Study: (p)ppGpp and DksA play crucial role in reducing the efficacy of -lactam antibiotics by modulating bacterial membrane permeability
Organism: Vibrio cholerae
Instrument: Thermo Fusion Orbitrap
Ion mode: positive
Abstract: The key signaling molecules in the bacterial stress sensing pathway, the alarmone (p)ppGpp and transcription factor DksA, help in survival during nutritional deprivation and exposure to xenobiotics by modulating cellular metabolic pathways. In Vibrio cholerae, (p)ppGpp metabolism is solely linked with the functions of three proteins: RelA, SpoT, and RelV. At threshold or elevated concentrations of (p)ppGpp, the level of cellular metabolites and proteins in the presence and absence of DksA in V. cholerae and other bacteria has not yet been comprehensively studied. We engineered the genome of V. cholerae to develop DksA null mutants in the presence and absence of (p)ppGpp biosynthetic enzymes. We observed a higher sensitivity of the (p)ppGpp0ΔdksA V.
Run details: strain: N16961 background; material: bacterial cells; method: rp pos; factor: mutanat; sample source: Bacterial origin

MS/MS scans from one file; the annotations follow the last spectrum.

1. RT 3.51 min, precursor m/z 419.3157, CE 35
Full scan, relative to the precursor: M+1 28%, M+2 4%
# dominant (above 30% of base peak)
149.0239 [C8H5O3+]; 85.1017 [C6H13+]; 71.0860 [C5H11+]
# intermediate (5-30%)
230.0114; 167.0341 [C8H7O4+]; 57.0703 [C4H9+]
# minor (below 5%)
211.1066; 209.8712; 133.0963
2. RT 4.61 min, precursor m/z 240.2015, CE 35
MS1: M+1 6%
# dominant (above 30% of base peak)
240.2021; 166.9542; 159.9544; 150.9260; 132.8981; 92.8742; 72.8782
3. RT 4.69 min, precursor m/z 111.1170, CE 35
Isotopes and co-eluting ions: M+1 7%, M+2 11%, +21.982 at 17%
# dominant (above 30% of base peak)
91.0546; 69.0701 [C5H9+ (loss of C3H6)]; 57.0636; 55.0545 [C4H7+ (loss of C4H8)]
# intermediate (5-30%)
95.0495
4. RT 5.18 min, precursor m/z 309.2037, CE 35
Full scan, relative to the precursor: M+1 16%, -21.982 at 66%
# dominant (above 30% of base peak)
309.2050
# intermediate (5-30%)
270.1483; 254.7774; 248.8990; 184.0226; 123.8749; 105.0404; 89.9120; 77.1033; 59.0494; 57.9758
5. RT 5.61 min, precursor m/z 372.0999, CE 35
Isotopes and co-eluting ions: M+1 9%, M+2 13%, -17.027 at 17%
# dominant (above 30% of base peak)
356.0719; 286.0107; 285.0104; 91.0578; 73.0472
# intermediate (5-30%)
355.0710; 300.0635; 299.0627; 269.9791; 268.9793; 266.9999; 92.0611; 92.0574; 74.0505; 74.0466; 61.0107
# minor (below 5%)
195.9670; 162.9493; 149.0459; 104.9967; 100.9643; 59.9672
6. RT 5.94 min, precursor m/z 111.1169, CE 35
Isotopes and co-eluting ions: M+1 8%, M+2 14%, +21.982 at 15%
# dominant (above 30% of base peak)
95.0496; 69.0701 [C5H9+ (loss of C3H6)]; 60.0181; 55.0545 [C4H7+ (loss of C4H8)]
# intermediate (5-30%)
74.8881
7. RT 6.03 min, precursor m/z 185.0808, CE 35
# dominant (above 30% of base peak)
127.0395 [C6H7O3+ (loss of C3H6O)]; 125.0603 [C7H9O2+ (loss of C2H4O2)]; 97.0651 [C6H9O+ (loss of C3H4O3)]; 88.9529; 69.0702 [C5H9+]; 69.0339 [C4H5O+]; 55.0545 [C4H7+]
# intermediate (5-30%)
153.1281; 149.9817; 143.0706 [C7H11O3+ (loss of C2H2O)]; 133.1403; 124.8528; 111.0446 [C6H7O2+ (loss of C3H6O2)]; 109.1018; 104.9485; 97.8935; 83.0859 [C6H11+]; 81.0701 [C6H9+]; 80.0671; 77.8939; 67.0545 [C5H7+]; 61.9590
8. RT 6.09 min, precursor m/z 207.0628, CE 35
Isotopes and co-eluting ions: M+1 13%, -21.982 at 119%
# dominant (above 30% of base peak)
189.1638; 137.0965; 123.0807 [C8H11O+ (loss of CHNaO3)]; 105.0701 [C8H9+]; 73.0650 [C4H9O+]; 69.0701 [C5H9+]; 55.0545 [C4H7+]
# intermediate (5-30%)
200.2406; 138.1430; 119.0863; 119.0637; 109.1016; 87.9385; 80.9482
9. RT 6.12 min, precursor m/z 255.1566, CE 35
# dominant (above 30% of base peak)
255.1575 [C12H24NaO4+ precursor]
# intermediate (5-30%)
225.0437; 156.9865; 149.9963; 149.9797; 149.9702; 130.1597; 107.0859 [C8H11+]; 97.1015 [C7H13+]; 95.0859 [C7H11+]; 93.0702 [C7H9+]; 81.0703 [C6H9+]; 71.0857 [C5H11+]; 69.0703 [C5H9+]; 67.0546 [C5H7+]; 57.0702 [C4H9+]; 55.0544 [C4H7+]
10. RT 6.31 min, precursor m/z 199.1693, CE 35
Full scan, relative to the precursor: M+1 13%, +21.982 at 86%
# dominant (above 30% of base peak)
111.1174 [C8H15+ (loss of C4H8O2)]; 69.0703 [C5H9+]
# intermediate (5-30%)
83.0858 [C6H11+]; 74.0967; 55.0546 [C4H7+]
# minor (below 5%)
185.7878; 184.9700; 174.9855; 156.9748; 121.1019; 104.9484; 84.9599; 79.0545; 76.9534; 71.0493; 67.0546 [C5H7+]; 58.9429; 57.0701 [C4H9+]
11. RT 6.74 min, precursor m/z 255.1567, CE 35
# dominant (above 30% of base peak)
255.1577 [C12H24NaO4+ precursor]
# intermediate (5-30%)
225.0435; 213.1100 [C9H18NaO4+ (loss of C3H6)]; 163.8360; 157.0404; 150.0253; 150.0087; 150.0014; 149.9911; 149.9827; 149.9661; 149.1323 [C11H17+]; 97.9094; 95.0859 [C7H11+]; 93.0703 [C7H9+]; 84.9600; 83.0858 [C6H11+]; 81.0702 [C6H9+]; 69.0701 [C5H9+]; 67.0545 [C5H7+]; 57.0701 [C4H9+]; 55.0544 [C4H7+]
12. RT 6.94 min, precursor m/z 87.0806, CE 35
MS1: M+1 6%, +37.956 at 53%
# dominant (above 30% of base peak)
69.0703 [C5H9+ (loss of H2O)]
# intermediate (5-30%)
87.0806 [C5H11O+ precursor]; 84.9402
13. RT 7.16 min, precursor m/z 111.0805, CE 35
# dominant (above 30% of base peak)
111.0809 [C7H11O+ precursor]; 101.9160; 93.0702 [C7H9+ (loss of H2O)]; 69.0701 [C5H9+ (loss of C2H2O)]; 55.0545 [C4H7+ (loss of C3H4O)]; 55.0181 [C3H3O+ (loss of C4H8)]
# intermediate (5-30%)
99.1259
14. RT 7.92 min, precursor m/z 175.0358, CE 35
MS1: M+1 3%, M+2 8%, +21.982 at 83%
# dominant (above 30% of base peak)
122.0098 [C3H8NS2+ (loss of C3H3N)]; 88.0220 [C3H6NS+ (loss of C3H5NS)]
# intermediate (5-30%)
54.0340 [C3H4N+]
# minor (below 5%)
153.8963; 133.1594; 109.0163; 98.9600; 53.9356
15. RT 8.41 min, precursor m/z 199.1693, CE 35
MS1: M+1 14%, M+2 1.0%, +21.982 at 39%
# dominant (above 30% of base peak)
111.1173 [C8H15+ (loss of C4H8O2)]; 69.0703 [C5H9+]
# intermediate (5-30%)
152.9697; 106.9643; 104.9486; 83.0858 [C6H11+]; 76.9535; 74.0968; 58.9428; 55.0546 [C4H7+]
# minor (below 5%)
138.9537; 93.0702; 88.9531; 79.0546; 75.9456; 71.0494; 67.0545; 57.9352
16. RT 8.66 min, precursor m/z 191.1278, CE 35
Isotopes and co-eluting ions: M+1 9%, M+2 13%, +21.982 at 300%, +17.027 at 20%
# dominant (above 30% of base peak)
73.0290 [C3H5O2+]
# minor (below 5%)
57.0702
17. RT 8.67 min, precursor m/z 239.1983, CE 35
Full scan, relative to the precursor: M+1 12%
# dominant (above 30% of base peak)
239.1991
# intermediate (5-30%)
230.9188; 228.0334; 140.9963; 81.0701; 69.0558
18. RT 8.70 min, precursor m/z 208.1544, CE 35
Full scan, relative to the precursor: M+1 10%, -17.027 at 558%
# dominant (above 30% of base peak)
73.0290 [C3H5O2+]
# minor (below 5%)
89.0602
19. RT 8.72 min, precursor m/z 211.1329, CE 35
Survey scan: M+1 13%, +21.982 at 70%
# dominant (above 30% of base peak)
211.1337 [C12H19O3+ precursor]; 153.0917 [C9H13O2+ (loss of C3H6O)]; 123.0811 [C8H11O+ (loss of C4H8O2)]
# intermediate (5-30%)
193.1231 [C12H17O2+ (loss of H2O)]; 165.1280 [C11H17O+ (loss of CH2O2)]; 151.1124 [C10H15O+ (loss of C2H4O2)]; 127.0759 [C7H11O2+ (loss of C5H8O)]; 125.0966 [C8H13O+ (loss of C4H6O2)]; 111.0446 [C6H7O2+]; 107.0861 [C8H11+]; 95.0860 [C7H11+]; 81.0703 [C6H9+]; 71.0496 [C4H7O+]
# minor (below 5%)
141.0917 [C8H13O2+ (loss of C4H6O)]; 123.1175; 113.0602; 111.0810; 109.1017; 109.0653; 79.0547; 69.0703; 67.0547 [C5H7+]
20. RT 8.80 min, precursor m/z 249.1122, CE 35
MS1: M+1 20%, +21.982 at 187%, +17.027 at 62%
# dominant (above 30% of base peak)
161.0603 [C10H9O2+ (loss of C4H8O2)]; 159.1174 [C12H15+ (loss of C2H2O4)]
# intermediate (5-30%)
249.1110 [C14H17O4+ precursor]; 195.1298; 185.0966 [C13H13O+ (loss of CH2O2 + H2O)]; 157.1015 [C12H13+ (loss of C2H4O4)]; 144.0942; 142.0784 [C11H10+•]; 131.0859 [C10H11+]; 129.0704 [C10H9+]; 105.0702 [C8H9+]; 81.0521; 51.9779
21. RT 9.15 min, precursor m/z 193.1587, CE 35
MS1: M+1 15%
# dominant (above 30% of base peak)
193.1594 [C13H21O+ precursor]; 137.0966 [C9H13O+ (loss of C4H8)]; 67.0546 [C5H7+]; 59.0495 [C3H7O+]
# intermediate (5-30%)
175.1487 [C13H19+ (loss of H2O)]; 151.1124 [C10H15O+ (loss of C3H6)]; 147.1171 [C11H15+ (loss of C2H6O)]; 147.0149; 135.1172 [C10H15+ (loss of C3H6O)]; 119.0860 [C9H11+ (loss of C4H10O)]; 109.1017 [C8H13+ (loss of C5H8O)]; 109.0650 [C7H9O+ (loss of C6H12)]; 107.0860 [C8H11+ (loss of C5H10O)]; 105.0704 [C8H9+ (loss of C5H12O)]; 95.0858 [C7H11+ (loss of C6H10O)]; 91.0546 [C7H7+]; 84.9601; 81.0703 [C6H9+]; 69.0702 [C5H9+]; 57.0701 [C4H9+]; 57.0338 [C3H5O+]; 55.0545 [C4H7+]
22. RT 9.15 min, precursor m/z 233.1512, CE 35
# dominant (above 30% of base peak)
233.1522 [C13H22NaO2+ precursor]; 59.0495 [C3H7O+]; 57.0339 [C3H5O+]
# intermediate (5-30%)
151.0327; 149.0604; 141.0664; 115.0759 [C6H11O2+]; 81.0702 [C6H9+]; 72.0446
# minor (below 5%)
181.8541; 170.1214; 159.1171 [C12H15+ (loss of CH7NaO2)]; 128.9902; 51.9470
23. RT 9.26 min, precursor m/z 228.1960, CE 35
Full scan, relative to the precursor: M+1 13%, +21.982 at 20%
# dominant (above 30% of base peak)
175.1487 [C13H19+ (loss of 2 H2O + NH3)]; 109.1017 [C8H13+]; 95.0860 [C7H11+]; 81.0703 [C6H9+]; 67.0546 [C5H7+]
# intermediate (5-30%)
193.1594 [C13H21O+ (loss of H2O + NH3)]; 151.1485 [C11H19+ (loss of C2H7NO2)]; 147.1174 [C11H15+ (loss of C2H11NO2)]; 133.1017 [C10H13+ (loss of C3H13NO2)]; 123.1173 [C9H15+]; 119.0861 [C9H11+]; 111.0808 [C7H11O+]; 107.0860 [C8H11+]; 105.0704 [C8H9+]; 97.1016 [C7H13+]; 97.0652 [C6H9O+]; 93.0703 [C7H9+]; 91.0547 [C7H7+]; 85.0652 [C5H9O+]; 83.0860 [C6H11+]; 79.0546 [C6H7+]; 69.0703 [C5H9+]
24. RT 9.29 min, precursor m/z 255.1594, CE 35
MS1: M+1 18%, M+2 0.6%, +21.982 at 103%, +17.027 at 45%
# dominant (above 30% of base peak)
195.1386 [C12H19O2+ (loss of C2H4O2)]; 109.1017 [C8H13+]
# intermediate (5-30%)
255.1579 [C14H23O4+ precursor]; 167.1436 [C11H19O+ (loss of C3H4O3)]; 151.1487 [C11H19+]; 149.1330 [C11H17+]; 139.0759 [C8H11O2+]; 137.0966 [C9H13O+]; 135.0810 [C9H11O+]; 125.0966 [C8H13O+]; 123.1174 [C9H15+]; 111.0808 [C7H11O+]; 107.0860 [C8H11+]; 95.0860 [C7H11+]; 83.0860 [C6H11+]; 57.0702 [C4H9+]
# minor (below 5%)
193.1591 [C13H21O+ (loss of CH2O3)]; 153.0915; 93.0704 [C7H9+]; 81.0704 [C6H9+]; 67.0546 [C5H7+]; 59.0495 [C3H7O+]
25. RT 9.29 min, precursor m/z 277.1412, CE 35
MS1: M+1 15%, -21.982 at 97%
# dominant (above 30% of base peak)
277.1421 [C14H22NaO4+ precursor]
# intermediate (5-30%)
59.0495 [C3H7O+]; 57.0702 [C4H9+]
# minor (below 5%)
235.1707; 178.8734; 134.8585; 124.0847; 86.1049; 85.1014 [C6H13+]; 80.9483; 72.0893; 71.0858 [C5H11+]; 66.0883; 60.0527; 58.0734; 57.9976

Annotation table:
1 (419.3157): C26H43O4+ fits the precursor and fragments; [M+H]+ of C26H42O4. Structure not assigned.
2 (240.2015): Unknown.
3 (111.1170): The ion is C8H15+.
4 (309.2037): No confident match or formula.
5 (372.0999): No annotation.
6 (111.1169): The ion is C8H15+.
7 (185.0808): The ion is C9H13O4+.
8 (207.0628): The ion is C9H12NaO4+. This ion alone may not settle the call. (p = 0.98)
9 (255.1566): The ion is C12H24NaO4+. This ion alone may not settle the call.
10 (199.1693): The ion is C12H23O2+.
11 (255.1567): The ion is C12H24NaO4+. This ion alone may not settle the call.
12 (87.0806): The ion is C5H11O+.
Structure candidates for C5H10O [M+H]+, most likely first: Cyclopentanol, OC1CCCC1 (0.07); 2-methyl-3-buten-2-ol, C=CC(C)(C)O (0.07); 2-Methyltetrahydrofuran, CC1CCCO1 (0.04); something else (0.82)
13 (111.0805): The ion is C7H11O+. Possibly formed in the source. (p = 1.00)
14 (175.0358): The ion is C6H11N2S2+.
15 (199.1693): The ion is C12H23O2+. (p = 1.00)
16 (191.1278): Likely formula C9H18O4 ([M+H]+, ion C9H19O4+). Class: Carboxylic acids and derivatives. (p = 0.95).
Structure candidates for C9H18O4 [M+H]+, most likely first: 2-(2-butoxyethoxy)ethyl formate, CCCCOCCOCCOC=O (0.26); something else (0.74)
17 (239.1983): No confident match or formula.
18 (208.1544): The ion is C9H22NO4+. Class: Carboxylic acids and derivatives. (p = 1.00)
19 (211.1329): The ion is C12H19O3+. (p = 1.00)
20 (249.1122): Likely formula C14H16O4 ([M+H]+, ion C14H17O4+). (p = 0.95)
21 (193.1587): The ion is C13H21O+. Possibly formed in the source. (p = 1.00)
22 (233.1512): The ion is C13H22NaO2+. This ion alone may not settle the call. (p = 0.96)
23 (228.1960): The ion is C13H26NO2+. Class: Fatty Acyls.
24 (255.1594): The ion is C14H23O4+. (p = 0.99)
25 (277.1412): The ion is C14H22NaO4+. This ion alone may not settle the call. (p = 0.92)
